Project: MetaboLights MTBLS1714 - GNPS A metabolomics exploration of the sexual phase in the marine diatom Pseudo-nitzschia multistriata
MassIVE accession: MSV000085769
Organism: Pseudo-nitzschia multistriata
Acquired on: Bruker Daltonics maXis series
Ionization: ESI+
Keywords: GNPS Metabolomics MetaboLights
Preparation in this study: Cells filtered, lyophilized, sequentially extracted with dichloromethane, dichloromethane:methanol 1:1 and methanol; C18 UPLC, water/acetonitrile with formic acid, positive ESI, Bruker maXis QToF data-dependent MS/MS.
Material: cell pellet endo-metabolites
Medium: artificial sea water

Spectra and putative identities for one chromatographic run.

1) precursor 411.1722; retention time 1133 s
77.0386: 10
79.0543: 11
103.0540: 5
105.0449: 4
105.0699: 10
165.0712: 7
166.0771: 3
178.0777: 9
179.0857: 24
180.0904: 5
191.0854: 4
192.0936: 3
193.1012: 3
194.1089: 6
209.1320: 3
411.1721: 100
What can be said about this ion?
Ion C24H28O4P+, likely [M+H]+ of C24H27O4P; structure open. Class: Organic phosphoric acids and derivatives. Confidence 0.96.
Candidates for C24H27O4P [M+H]+, with the chance of each: tris(3,5-dimethylphenyl) phosphate, Cc1cc(C)cc(OP(=O)(Oc2cc(C)cc(C)c2)Oc2cc(C)cc(C)c2)c1 (27%); tris(2,4-dimethylphenyl) phosphate, Cc1ccc(OP(=O)(Oc2ccc(C)cc2C)Oc2ccc(C)cc2C)c(C)c1 (19%); tris(3,4-dimethylphenyl) phosphate, Cc1ccc(OP(=O)(Oc2ccc(C)c(C)c2)Oc2ccc(C)c(C)c2)cc1C (9%); tris(2,6-dimethylphenyl) phosphate, Cc1cccc(C)c1OP(=O)(Oc1c(C)cccc1C)Oc1c(C)cccc1C (8%); tris(2,5-dimethylphenyl) phosphate, Cc1ccc(C)c(OP(=O)(Oc2cc(C)ccc2C)Oc2cc(C)ccc2C)c1 (6%); not listed (31%)
Peak assignments: 411.1721 = C24H28O4P+ precursor; 209.1320 = C16H17+; 194.1089 = C15H14+•; 193.1012 = C15H13+; 192.0936 = C15H12+•; 191.0854 = C15H11+; 179.0857 = C14H11+; 178.0777 = C14H10+•; 166.0771 = C13H10+•; 105.0699 = C8H9+; 103.0540 = C8H7+; 79.0543 = C6H7+; 77.0386 = C6H5+

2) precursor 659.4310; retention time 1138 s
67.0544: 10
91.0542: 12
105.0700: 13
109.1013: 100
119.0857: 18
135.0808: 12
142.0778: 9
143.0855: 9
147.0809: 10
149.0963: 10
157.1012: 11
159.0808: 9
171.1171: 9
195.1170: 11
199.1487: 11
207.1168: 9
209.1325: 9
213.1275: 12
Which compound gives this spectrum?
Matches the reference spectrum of Fucoxanthin. Formula C42H58O6, ion [M+H]+, structure CC(=O)OC1CC(C)(C)C(=C=CC(C)=CC=CC(C)=CC=CC=C(C)C=CC=C(C)C(=O)CC23OC2(C)CC(O)CC3(C)C)C(C)(O)C1. Compound class: Lipids and lipid-like molecules / Prenol lipids.
Peak assignments: 213.1275 = C15H17O+; 209.1325 = C16H17+; 207.1168 = C16H15+; 199.1487 = C15H19+; 195.1170 = C15H15+; 171.1171 = C13H15+; 159.0808 = C11H11O+; 157.1012 = C12H13+; 149.0963 = C10H13O+; 147.0809 = C10H11O+; 143.0855 = C11H11+; 135.0808 = C9H11O+; 119.0857 = C9H11+; 109.1013 = C8H13+; 105.0700 = C8H9+; 91.0542 = C7H7+; 67.0544 = C5H7+

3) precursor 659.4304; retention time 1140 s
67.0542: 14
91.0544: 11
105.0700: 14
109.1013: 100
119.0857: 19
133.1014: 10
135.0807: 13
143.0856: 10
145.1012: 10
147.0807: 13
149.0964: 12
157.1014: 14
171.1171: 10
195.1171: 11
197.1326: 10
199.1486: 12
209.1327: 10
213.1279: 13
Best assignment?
[M+H]+, C42H58O6, C(C)(C=CC=C(C)C(=O)CC12OC1(C)CC(O)CC2(C)C)=CC=CC=C(C)C=CC=C(C)C=C=C1C(C)(C)CC(OC(C)=O)CC1(C)O, Fucoxanthin [level 2]. (Prenol lipids).
Peak assignments: 213.1279 = C15H17O+; 209.1327 = C16H17+; 199.1486 = C15H19+; 197.1326 = C15H17+; 195.1171 = C15H15+; 171.1171 = C13H15+; 157.1014 = C12H13+; 149.0964 = C10H13O+; 147.0807 = C10H11O+; 145.1012 = C11H13+; 143.0856 = C11H11+; 135.0807 = C9H11O+; 133.1014 = C10H13+; 119.0857 = C9H11+; 109.1013 = C8H13+; 105.0700 = C8H9+; 67.0542 = C5H7+

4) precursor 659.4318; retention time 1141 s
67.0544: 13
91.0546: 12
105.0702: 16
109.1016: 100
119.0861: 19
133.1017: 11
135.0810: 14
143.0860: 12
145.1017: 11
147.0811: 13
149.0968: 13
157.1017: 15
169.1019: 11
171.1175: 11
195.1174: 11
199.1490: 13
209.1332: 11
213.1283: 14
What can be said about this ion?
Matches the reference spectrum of Fucoxanthin. Formula C42H58O6, ion [M+H]+, structure CC(=O)OC1CC(C)(C)C(=C=CC(C)=CC=CC(C)=CC=CC=C(C)C=CC=C(C)C(=O)CC23OC2(C)CC(O)CC3(C)C)C(C)(O)C1.
Peak assignments: 213.1283 = C15H17O+; 209.1332 = C16H17+; 199.1490 = C15H19+; 195.1174 = C15H15+; 171.1175 = C13H15+; 169.1019 = C13H13+; 157.1017 = C12H13+; 149.0968 = C10H13O+; 147.0811 = C10H11O+; 145.1017 = C11H13+; 143.0860 = C11H11+; 135.0810 = C9H11O+; 133.1017 = C10H13+; 119.0861 = C9H11+; 109.1016 = C8H13+; 105.0702 = C8H9+; 91.0546 = C7H7+; 67.0544 = C5H7+

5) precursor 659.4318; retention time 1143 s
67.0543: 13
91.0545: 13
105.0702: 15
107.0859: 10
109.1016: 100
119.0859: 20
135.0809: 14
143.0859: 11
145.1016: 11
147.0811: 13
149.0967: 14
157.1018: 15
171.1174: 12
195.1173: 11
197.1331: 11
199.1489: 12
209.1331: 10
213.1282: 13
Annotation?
[M+H]+ of Fucoxanthin (C42H58O6); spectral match. OC1CC(C)(C)C2(CC(=O)C(C)=CC=CC(C)=CC=CC=C(C)C=CC=C(C)C=C=C3C(C)(C)CC(OC(C)=O)CC3(C)O)OC2(C)C1. Belongs to Lipids and lipid-like molecules / Prenol lipids.
Peak assignments: 213.1282 = C15H17O+; 209.1331 = C16H17+; 199.1489 = C15H19+; 197.1331 = C15H17+; 195.1173 = C15H15+; 171.1174 = C13H15+; 157.1018 = C12H13+; 149.0967 = C10H13O+; 147.0811 = C10H11O+; 145.1016 = C11H13+; 143.0859 = C11H11+; 135.0809 = C9H11O+; 119.0859 = C9H11+; 109.1016 = C8H13+; 107.0859 = C8H11+; 105.0702 = C8H9+; 91.0545 = C7H7+; 67.0543 = C5H7+

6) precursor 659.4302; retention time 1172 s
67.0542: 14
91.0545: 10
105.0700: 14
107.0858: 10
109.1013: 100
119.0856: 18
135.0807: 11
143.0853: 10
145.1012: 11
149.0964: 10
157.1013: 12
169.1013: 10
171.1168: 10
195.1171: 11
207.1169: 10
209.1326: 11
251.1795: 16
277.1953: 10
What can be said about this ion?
C42H58O6, seen as [M+H]+. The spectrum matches Fucoxanthin, CC(=O)OC1CC(C)(C)C(=C=CC(C)=CC=CC(C)=CC=CC=C(C)C=CC=C(C)C(=O)CC23OC2(C)CC(O)CC3(C)C)C(C)(O)C1 (MSI level 2). Belongs to Prenol lipids.
Peak assignments: 277.1953 = C21H25+; 251.1795 = C19H23+; 209.1326 = C16H17+; 207.1169 = C16H15+; 195.1171 = C15H15+; 171.1168 = C13H15+; 169.1013 = C13H13+; 157.1013 = C12H13+; 149.0964 = C10H13O+; 145.1012 = C11H13+; 143.0853 = C11H11+; 135.0807 = C9H11O+; 119.0856 = C9H11+; 109.1013 = C8H13+; 107.0858 = C8H11+; 105.0700 = C8H9+; 67.0542 = C5H7+

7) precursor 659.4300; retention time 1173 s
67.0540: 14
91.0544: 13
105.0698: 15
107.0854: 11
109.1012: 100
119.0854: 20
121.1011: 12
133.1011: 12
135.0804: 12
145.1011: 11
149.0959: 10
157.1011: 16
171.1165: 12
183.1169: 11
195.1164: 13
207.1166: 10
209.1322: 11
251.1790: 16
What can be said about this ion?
[M+H]+ of Fucoxanthin (C42H58O6); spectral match. CC(=O)OC1CC(C)(C)C(=C=CC(C)=CC=CC(C)=CC=CC=C(C)C=CC=C(C)C(=O)CC23OC2(C)CC(O)CC3(C)C)C(C)(O)C1.
Peak assignments: 251.1790 = C19H23+; 209.1322 = C16H17+; 207.1166 = C16H15+; 195.1164 = C15H15+; 183.1169 = C14H15+; 171.1165 = C13H15+; 157.1011 = C12H13+; 149.0959 = C10H13O+; 145.1011 = C11H13+; 135.0804 = C9H11O+; 133.1011 = C10H13+; 121.1011 = C9H13+; 119.0854 = C9H11+; 109.1012 = C8H13+; 107.0854 = C8H11+; 105.0698 = C8H9+; 67.0540 = C5H7+

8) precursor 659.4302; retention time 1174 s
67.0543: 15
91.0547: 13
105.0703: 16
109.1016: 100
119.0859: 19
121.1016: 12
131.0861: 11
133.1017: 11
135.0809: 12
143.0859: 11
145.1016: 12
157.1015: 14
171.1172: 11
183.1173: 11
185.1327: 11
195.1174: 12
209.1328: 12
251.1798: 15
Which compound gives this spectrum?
C42H58O6, seen as [M+H]+. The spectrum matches Fucoxanthin, CC(=O)OC1CC(C)(C)C(=C=CC(C)=CC=CC(C)=CC=CC=C(C)C=CC=C(C)C(=O)CC23OC2(C)CC(O)CC3(C)C)C(C)(O)C1 (MSI level 2). Belongs to Prenol lipids.
Peak assignments: 251.1798 = C19H23+; 209.1328 = C16H17+; 195.1174 = C15H15+; 185.1327 = C14H17+; 183.1173 = C14H15+; 171.1172 = C13H15+; 157.1015 = C12H13+; 145.1016 = C11H13+; 143.0859 = C11H11+; 135.0809 = C9H11O+; 133.1017 = C10H13+; 131.0861 = C10H11+; 121.1016 = C9H13+; 119.0859 = C9H11+; 109.1016 = C8H13+; 105.0703 = C8H9+; 67.0543 = C5H7+

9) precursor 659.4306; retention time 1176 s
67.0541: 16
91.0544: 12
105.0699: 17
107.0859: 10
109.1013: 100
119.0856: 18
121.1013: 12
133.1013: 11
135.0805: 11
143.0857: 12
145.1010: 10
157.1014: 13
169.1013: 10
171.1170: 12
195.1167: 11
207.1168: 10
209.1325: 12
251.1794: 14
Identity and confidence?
Neutral formula C42H58O6 ([M+H]+); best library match Fucoxanthin, SMILES CC(=O)OC1CC(C)(C)C(=C=CC(C)=CC=CC(C)=CC=CC=C(C)C=CC=C(C)C(=O)CC23OC2(C)CC(O)CC3(C)C)C(C)(O)C1.
Peak assignments: 251.1794 = C19H23+; 209.1325 = C16H17+; 207.1168 = C16H15+; 195.1167 = C15H15+; 171.1170 = C13H15+; 169.1013 = C13H13+; 157.1014 = C12H13+; 145.1010 = C11H13+; 143.0857 = C11H11+; 135.0805 = C9H11O+; 133.1013 = C10H13+; 121.1013 = C9H13+; 119.0856 = C9H11+; 109.1013 = C8H13+; 107.0859 = C8H11+; 105.0699 = C8H9+; 67.0541 = C5H7+

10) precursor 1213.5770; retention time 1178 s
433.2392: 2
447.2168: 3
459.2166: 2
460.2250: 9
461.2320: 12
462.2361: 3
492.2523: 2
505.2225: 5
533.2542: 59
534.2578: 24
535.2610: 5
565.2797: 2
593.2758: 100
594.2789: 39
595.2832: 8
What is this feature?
Unknown.

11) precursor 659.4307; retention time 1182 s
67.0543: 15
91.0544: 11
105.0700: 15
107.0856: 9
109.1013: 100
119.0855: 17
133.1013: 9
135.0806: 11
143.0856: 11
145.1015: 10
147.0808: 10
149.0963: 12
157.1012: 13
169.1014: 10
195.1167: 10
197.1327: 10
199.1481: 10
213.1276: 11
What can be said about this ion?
Putatively Fucoxanthin (C42H58O6, [M+H]+): CC(=O)OC1CC(C)(C)C(=C=CC(C)=CC=CC(C)=CC=CC=C(C)C=CC=C(C)C(=O)CC23OC2(C)CC(O)CC3(C)C)C(C)(O)C1. (Prenol lipids).
Peak assignments: 213.1276 = C15H17O+; 199.1481 = C15H19+; 197.1327 = C15H17+; 195.1167 = C15H15+; 169.1014 = C13H13+; 157.1012 = C12H13+; 149.0963 = C10H13O+; 147.0808 = C10H11O+; 145.1015 = C11H13+; 143.0856 = C11H11+; 135.0806 = C9H11O+; 133.1013 = C10H13+; 119.0855 = C9H11+; 109.1013 = C8H13+; 107.0856 = C8H11+; 105.0700 = C8H9+; 91.0544 = C7H7+; 67.0543 = C5H7+

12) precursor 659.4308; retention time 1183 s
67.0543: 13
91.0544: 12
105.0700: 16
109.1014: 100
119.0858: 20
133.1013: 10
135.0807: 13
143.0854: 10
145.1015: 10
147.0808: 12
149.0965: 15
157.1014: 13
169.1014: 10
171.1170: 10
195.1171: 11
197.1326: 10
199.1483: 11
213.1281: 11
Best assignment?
[M+H]+ of Fucoxanthin (C42H58O6); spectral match. C1(=C=CC(C)=CC=CC(C)=CC=CC=C(C)C=CC=C(C)C(=O)CC23OC2(C)CC(O)CC3(C)C)C(C)(C)CC(OC(C)=O)CC1(C)O.
Peak assignments: 213.1281 = C15H17O+; 199.1483 = C15H19+; 197.1326 = C15H17+; 195.1171 = C15H15+; 171.1170 = C13H15+; 169.1014 = C13H13+; 157.1014 = C12H13+; 149.0965 = C10H13O+; 147.0808 = C10H11O+; 145.1015 = C11H13+; 143.0854 = C11H11+; 135.0807 = C9H11O+; 133.1013 = C10H13+; 119.0858 = C9H11+; 109.1014 = C8H13+; 105.0700 = C8H9+; 91.0544 = C7H7+; 67.0543 = C5H7+

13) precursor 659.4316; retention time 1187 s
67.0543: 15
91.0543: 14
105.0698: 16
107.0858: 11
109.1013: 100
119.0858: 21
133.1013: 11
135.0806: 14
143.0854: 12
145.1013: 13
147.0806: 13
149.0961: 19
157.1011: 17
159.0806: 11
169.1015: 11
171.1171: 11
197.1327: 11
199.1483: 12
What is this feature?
Neutral formula C42H58O6 ([M+H]+); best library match Fucoxanthin, SMILES CC(=O)OC1CC(C)(C)C(=C=CC(C)=CC=CC(C)=CC=CC=C(C)C=CC=C(C)C(=O)CC23OC2(C)CC(O)CC3(C)C)C(C)(O)C1. Belongs to Lipids and lipid-like molecules / Prenol lipids.
Peak assignments: 199.1483 = C15H19+; 197.1327 = C15H17+; 171.1171 = C13H15+; 169.1015 = C13H13+; 159.0806 = C11H11O+; 157.1011 = C12H13+; 149.0961 = C10H13O+; 147.0806 = C10H11O+; 145.1013 = C11H13+; 143.0854 = C11H11+; 135.0806 = C9H11O+; 133.1013 = C10H13+; 119.0858 = C9H11+; 109.1013 = C8H13+; 107.0858 = C8H11+; 105.0698 = C8H9+; 91.0543 = C7H7+; 67.0543 = C5H7+

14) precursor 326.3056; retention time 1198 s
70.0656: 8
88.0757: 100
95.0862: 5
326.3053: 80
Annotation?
Composition C20H40NO2+; not identified further. Confidence 1.00.
Peak assignments: 326.3053 = C20H40NO2+ precursor; 95.0862 = C7H11+; 88.0757 = C4H10NO+; 70.0656 = C4H8N+

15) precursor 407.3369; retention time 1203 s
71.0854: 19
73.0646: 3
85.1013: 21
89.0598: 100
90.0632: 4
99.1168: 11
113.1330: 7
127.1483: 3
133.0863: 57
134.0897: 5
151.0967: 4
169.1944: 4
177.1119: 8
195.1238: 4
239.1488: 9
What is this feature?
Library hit: Laureth-5; C22H46O6; [M+H]+; C(COCCOCCOCCOCCO)OCCCCCCCCCCCC. Chain isomers are possible.
Peak assignments: 239.1488 = C10H23O6+; 195.1238 = C8H19O5+; 169.1944 = C12H25+; 151.0967 = C6H15O4+; 127.1483 = C9H19+; 113.1330 = C8H17+; 99.1168 = C7H15+; 85.1013 = C6H13+; 73.0646 = C4H9O+; 71.0854 = C5H11+

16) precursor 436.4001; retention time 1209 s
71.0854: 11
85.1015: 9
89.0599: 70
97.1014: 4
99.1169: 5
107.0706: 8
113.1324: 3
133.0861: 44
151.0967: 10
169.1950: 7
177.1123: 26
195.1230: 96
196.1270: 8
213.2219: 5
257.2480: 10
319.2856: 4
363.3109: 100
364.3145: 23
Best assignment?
Ion C24H54NO5+, likely [M+NH4]+ of C24H50O5; structure open. Class: Organooxygen compounds. Confidence 0.98.
Peak assignments: 363.3109 = C20H43O5+; 319.2856 = C18H39O4+; 213.2219 = C14H29O+; 195.1230 = C8H19O5+; 169.1950 = C12H25+; 151.0967 = C6H15O4+; 107.0706 = C4H11O3+; 99.1169 = C7H15+; 85.1015 = C6H13+; 71.0854 = C5H11+

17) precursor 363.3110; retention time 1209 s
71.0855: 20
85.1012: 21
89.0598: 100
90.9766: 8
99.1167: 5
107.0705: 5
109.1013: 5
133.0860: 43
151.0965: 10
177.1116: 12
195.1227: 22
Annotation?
Composition C20H43O5+; not identified further. Class: Organooxygen compounds. Confidence 1.00.
Peak assignments: 195.1227 = C8H19O5+; 151.0965 = C6H15O4+; 109.1013 = C8H13+; 107.0705 = C4H11O3+; 99.1167 = C7H15+; 85.1012 = C6H13+; 71.0855 = C5H11+

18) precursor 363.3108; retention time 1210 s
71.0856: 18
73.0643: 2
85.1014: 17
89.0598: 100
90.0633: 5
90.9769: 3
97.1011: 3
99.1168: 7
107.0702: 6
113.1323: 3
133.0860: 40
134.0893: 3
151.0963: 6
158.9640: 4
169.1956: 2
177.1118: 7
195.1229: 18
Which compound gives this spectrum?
Composition C20H43O5+; not identified further. Class: Organooxygen compounds. Confidence 1.00.
Peak assignments: 195.1229 = C8H19O5+; 151.0963 = C6H15O4+; 107.0702 = C4H11O3+; 99.1168 = C7H15+; 85.1014 = C6H13+; 71.0856 = C5H11+

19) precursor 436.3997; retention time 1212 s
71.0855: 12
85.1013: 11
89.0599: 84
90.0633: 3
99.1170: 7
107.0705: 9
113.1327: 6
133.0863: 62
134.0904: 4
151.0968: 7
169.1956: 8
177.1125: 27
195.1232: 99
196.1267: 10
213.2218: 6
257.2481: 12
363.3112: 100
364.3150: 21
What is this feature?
Ion C24H54NO5+, likely [M+NH4]+ of C24H50O5; structure open. Class: Organooxygen compounds. Confidence 0.98.
Peak assignments: 363.3112 = C20H43O5+; 213.2218 = C14H29O+; 195.1232 = C8H19O5+; 169.1956 = C12H25+; 151.0968 = C6H15O4+; 113.1327 = C8H17+; 107.0705 = C4H11O3+; 99.1170 = C7H15+; 85.1013 = C6H13+; 71.0855 = C5H11+

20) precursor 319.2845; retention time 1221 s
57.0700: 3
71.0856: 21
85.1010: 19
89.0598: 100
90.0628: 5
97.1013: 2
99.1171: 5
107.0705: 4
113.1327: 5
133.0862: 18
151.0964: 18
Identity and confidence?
Level 2: Triethylene Glycol Monododecyl Ether | C18H38O4 | [M+H]+ | CCCCCCCCCCCCOCCOCCOCCO Chain isomers are possible.
Peak assignments: 151.0964 = C6H15O4+; 107.0705 = C4H11O3+; 99.1171 = C7H15+; 97.1013 = C7H13+; 85.1010 = C6H13+; 71.0856 = C5H11+; 57.0700 = C4H9+

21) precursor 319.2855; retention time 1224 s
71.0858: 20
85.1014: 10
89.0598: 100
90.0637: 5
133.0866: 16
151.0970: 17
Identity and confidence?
Putatively Triethylene Glycol Monododecyl Ether (C18H38O4, [M+H]+): CCCCCCCCCCCCOCCOCCOCCO Chain isomers are possible.
Peak assignments: 151.0970 = C6H15O4+; 85.1014 = C6H13+; 71.0858 = C5H11+

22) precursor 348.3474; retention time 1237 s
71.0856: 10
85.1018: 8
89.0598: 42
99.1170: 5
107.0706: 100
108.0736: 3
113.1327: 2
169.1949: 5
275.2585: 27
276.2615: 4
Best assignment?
Ion C20H46NO3+, likely [M+NH4]+ of C20H42O3; structure open. Class: Organooxygen compounds. Confidence 0.90.
Peak assignments: 275.2585 = C16H35O3+; 169.1949 = C12H25+; 107.0706 = C4H11O3+; 99.1170 = C7H15+; 85.1018 = C6H13+; 71.0856 = C5H11+

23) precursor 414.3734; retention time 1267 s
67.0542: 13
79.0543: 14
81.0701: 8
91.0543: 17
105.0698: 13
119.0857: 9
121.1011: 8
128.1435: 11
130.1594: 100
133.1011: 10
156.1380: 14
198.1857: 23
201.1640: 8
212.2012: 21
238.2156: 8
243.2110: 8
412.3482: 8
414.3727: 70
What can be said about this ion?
Ion C28H48NO+, likely [M+H]+ of C28H47NO; structure open. Confidence 0.80.
Candidates for C28H47NO [M+H]+, with the chance of each: CCC=CCC=CCC=CCC=CCC=CCCCC(=O)N(CCCC)CCCC (in silico) (14%); CCC=CCC=CCC=CCC=CCC=CCCCC(=O)NCCCCCCCC (in silico) (6%); not listed (80%)
Peak assignments: 414.3727 = C28H48NO+ precursor; 243.2110 = C18H27+; 212.2012 = C13H26NO+; 201.1640 = C15H21+; 198.1857 = C12H24NO+; 156.1380 = C9H18NO+; 133.1011 = C10H13+; 130.1594 = C8H20N+; 128.1435 = C8H18N+; 121.1011 = C9H13+; 119.0857 = C9H11+; 105.0698 = C8H9+; 91.0543 = C7H7+; 81.0701 = C6H9+; 79.0543 = C6H7+; 67.0542 = C5H7+

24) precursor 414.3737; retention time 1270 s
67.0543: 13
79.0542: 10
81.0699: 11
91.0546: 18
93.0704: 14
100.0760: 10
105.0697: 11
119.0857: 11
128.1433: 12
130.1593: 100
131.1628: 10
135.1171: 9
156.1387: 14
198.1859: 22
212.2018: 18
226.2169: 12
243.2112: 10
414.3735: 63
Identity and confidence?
Ion C28H48NO+, likely [M+H]+ of C28H47NO; structure open. Confidence 0.79.
Candidates for C28H47NO [M+H]+, with the chance of each: CCC=CCC=CCC=CCC=CCC=CCCCC(=O)N(CCCC)CCCC (in silico) (14%); CCC=CCC=CCC=CCC=CCC=CCCCC(=O)NCCCCCCCC (in silico) (6%); not listed (80%)
Peak assignments: 414.3735 = C28H48NO+ precursor; 243.2112 = C18H27+; 226.2169 = C14H28NO+; 212.2018 = C13H26NO+; 198.1859 = C12H24NO+; 156.1387 = C9H18NO+; 135.1171 = C10H15+; 130.1593 = C8H20N+; 128.1433 = C8H18N+; 119.0857 = C9H11+; 105.0697 = C8H9+; 100.0760 = C5H10NO+; 93.0704 = C7H9+; 91.0546 = C7H7+; 81.0699 = C6H9+; 79.0542 = C6H7+; 67.0543 = C5H7+

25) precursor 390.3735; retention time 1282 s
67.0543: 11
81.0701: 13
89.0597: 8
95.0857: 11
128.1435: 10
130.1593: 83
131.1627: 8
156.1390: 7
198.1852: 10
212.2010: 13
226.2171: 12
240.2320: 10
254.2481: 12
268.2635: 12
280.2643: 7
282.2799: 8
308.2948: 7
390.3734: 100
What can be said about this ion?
Ion C26H48NO+, likely [M+H]+ of C26H47NO; structure open. Confidence 0.98.
Candidates for C26H47NO [M+H]+, with the chance of each: N-octyloctadeca-9,12,15-trienamide, CCC=CCC=CCC=CCCCCCCCC(=O)NCCCCCCCC (44%); CCC=CCC=CCC=CCCCCCCCC(=O)N(CCCC)CCCC (in silico) (3%); not listed (53%)
Peak assignments: 390.3734 = C26H48NO+ precursor; 308.2948 = C20H38NO+; 282.2799 = C18H36NO+; 280.2643 = C18H34NO+; 268.2635 = C17H34NO+; 254.2481 = C16H32NO+; 240.2320 = C15H30NO+; 226.2171 = C14H28NO+; 212.2010 = C13H26NO+; 198.1852 = C12H24NO+; 156.1390 = C9H18NO+; 130.1593 = C8H20N+; 128.1435 = C8H18N+; 95.0857 = C7H11+; 81.0701 = C6H9+; 67.0543 = C5H7+

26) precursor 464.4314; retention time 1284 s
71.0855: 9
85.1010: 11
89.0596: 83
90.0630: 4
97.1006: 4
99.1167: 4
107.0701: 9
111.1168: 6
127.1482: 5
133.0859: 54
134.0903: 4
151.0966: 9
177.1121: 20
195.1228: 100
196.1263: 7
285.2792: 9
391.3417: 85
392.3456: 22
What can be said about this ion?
Ion C26H58NO5+, likely [M+NH4]+ of C26H54O5; structure open. Class: Organooxygen compounds. Confidence 0.98.
Candidates for C26H54O5 [M+NH4]+, with the chance of each: 2-[2-[2-(2-octadecoxyethoxy)ethoxy]ethoxy]ethanol, CCCCCCCCCCCCCCCCCCOCCOCCOCCOCCO (9%); CCCCCCCCCCCCCCOCCOCCOCCOCCOC(C)(C)C (in silico) (3%); not listed (88%)
Peak assignments: 391.3417 = C22H47O5+; 195.1228 = C8H19O5+; 151.0966 = C6H15O4+; 127.1482 = C9H19+; 111.1168 = C8H15+; 107.0701 = C4H11O3+; 99.1167 = C7H15+; 97.1006 = C7H13+; 85.1010 = C6H13+; 71.0855 = C5H11+

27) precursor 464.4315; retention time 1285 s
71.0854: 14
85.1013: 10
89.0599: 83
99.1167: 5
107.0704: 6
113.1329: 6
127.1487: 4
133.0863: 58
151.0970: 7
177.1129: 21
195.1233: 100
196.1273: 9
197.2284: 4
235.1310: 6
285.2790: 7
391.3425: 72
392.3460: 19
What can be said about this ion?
Ion C26H58NO5+, likely [M+NH4]+ of C26H54O5; structure open. Class: Organooxygen compounds. Confidence 0.98.
Candidates for C26H54O5 [M+NH4]+, with the chance of each: 2-[2-[2-(2-octadecoxyethoxy)ethoxy]ethoxy]ethanol, CCCCCCCCCCCCCCCCCCOCCOCCOCCOCCO (9%); CCCCCCCCCCCCCCOCCOCCOCCOCCOC(C)(C)C (in silico) (3%); not listed (88%)
Peak assignments: 391.3425 = C22H47O5+; 195.1233 = C8H19O5+; 151.0970 = C6H15O4+; 127.1487 = C9H19+; 113.1329 = C8H17+; 107.0704 = C4H11O3+; 99.1167 = C7H15+; 85.1013 = C6H13+; 71.0854 = C5H11+

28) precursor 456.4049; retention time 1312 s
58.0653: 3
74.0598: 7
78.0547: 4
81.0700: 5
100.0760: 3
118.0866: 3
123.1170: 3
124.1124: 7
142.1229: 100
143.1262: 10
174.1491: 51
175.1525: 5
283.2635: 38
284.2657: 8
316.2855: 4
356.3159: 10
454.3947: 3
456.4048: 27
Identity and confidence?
Ion formula probably C27H54NO4+. Confidence 0.62.
Peak assignments: 456.4048 = C27H54NO4+ precursor; 356.3159 = C21H42NO3+; 316.2855 = C18H38NO3+; 283.2635 = C18H35O2+; 174.1491 = C9H20NO2+; 142.1229 = C8H16NO+; 124.1124 = C8H14N+; 81.0700 = C6H9+; 78.0547 = C2H8NO2+; 74.0598 = C3H8NO+

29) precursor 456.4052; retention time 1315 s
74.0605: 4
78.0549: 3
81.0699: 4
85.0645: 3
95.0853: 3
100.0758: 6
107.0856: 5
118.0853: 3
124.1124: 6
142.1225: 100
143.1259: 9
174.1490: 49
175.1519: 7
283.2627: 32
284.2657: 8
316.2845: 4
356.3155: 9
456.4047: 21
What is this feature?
Ion formula probably C27H54NO4+. Confidence 0.62.
Peak assignments: 456.4047 = C27H54NO4+ precursor; 356.3155 = C21H42NO3+; 316.2845 = C18H38NO3+; 283.2627 = C18H35O2+; 174.1490 = C9H20NO2+; 142.1225 = C8H16NO+; 124.1124 = C8H14N+; 107.0856 = C8H11+; 100.0758 = C5H10NO+
